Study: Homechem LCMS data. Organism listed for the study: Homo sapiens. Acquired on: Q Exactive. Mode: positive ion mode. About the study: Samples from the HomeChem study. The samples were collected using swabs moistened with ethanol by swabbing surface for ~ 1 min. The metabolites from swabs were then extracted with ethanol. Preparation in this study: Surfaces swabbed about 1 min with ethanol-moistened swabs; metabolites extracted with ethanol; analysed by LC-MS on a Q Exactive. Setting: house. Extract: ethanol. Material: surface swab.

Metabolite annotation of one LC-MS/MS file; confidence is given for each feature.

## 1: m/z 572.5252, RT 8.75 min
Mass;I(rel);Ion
349.2069;469;
281.2473;10000;C18H33O2+
272.1345;464;
267.2317;1154;C17H31O2+
253.2161;1342;C16H29O2+
219.2111;1086;C16H27+
135.1160;764;C10H15+
123.1168;656;C9H15+
121.1012;1940;
111.0804;537;C7H11O+
95.0856;979;C7H11+
89.0595;760;
85.1014;526;C6H13+
81.0701;867;C6H9+
Assignment: Level 4: C34H66O5 | [M+NH4]+.

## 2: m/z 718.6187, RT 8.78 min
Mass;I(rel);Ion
718.6171;706;C41H84NO8+ precursor
295.2628;1138;C19H35O2+
281.2472;10000;C18H33O2+
267.2310;1171;C17H31O2+
253.2158;1106;C16H29O2+
219.2103;839;C16H27+
135.1169;948;C10H15+
121.1012;1659;
111.0805;737;C7H11O+
99.0439;889;C5H7O2+
95.0855;1074;C7H11+
89.0597;1460;
83.0855;776;C6H11+
81.0701;1170;C6H9+
Assignment: Precursor ion composition C41H84NO8+; no structure assigned.

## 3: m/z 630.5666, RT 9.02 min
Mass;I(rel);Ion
295.2628;914;C19H35O2+
281.2473;10000;C18H33O2+
267.2312;1058;C17H31O2+
253.2158;861;C16H29O2+
219.2111;975;C16H27+
213.1844;580;C13H25O2+
135.1167;749;C10H15+
121.1009;1470;
111.0804;618;C7H11O+
109.1010;839;C8H13+
99.0439;790;C5H7O2+
95.0855;966;C7H11+
89.0598;955;
81.0699;849;C6H9+
Assignment: Formula only (level 4): C37H72O6, [M+NH4]+.

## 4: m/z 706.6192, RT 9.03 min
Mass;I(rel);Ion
706.6199;421;C40H84NO8+ precursor
495.2635;251;
341.8163;197;
329.1400;228;
283.2629;10000;C18H35O2+
278.0090;186;
269.2474;2979;C17H33O2+
255.2316;5122;C16H31O2+
101.0268;183;
95.0850;181;
89.8605;170;
89.0597;468;
85.1011;287;
Assignment: Formula only (level 4): ion C40H84NO8+; adduct uncertain.

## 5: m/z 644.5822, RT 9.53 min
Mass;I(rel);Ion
309.2795;1224;C20H37O2+
281.2473;10000;C18H33O2+
267.2309;923;C17H31O2+
219.2107;1431;C16H27+
135.1166;1495;C10H15+
121.1010;2651;
111.0804;1212;C7H11O+
107.0855;938;C8H11+
99.0440;1215;C5H7O2+
95.0856;1426;C7H11+
89.0597;1317;
83.0858;1026;C6H11+
81.0700;1661;C6H9+
79.0544;927;C6H7+
Assignment: Level 4: C38H74O6 | [M+NH4]+.
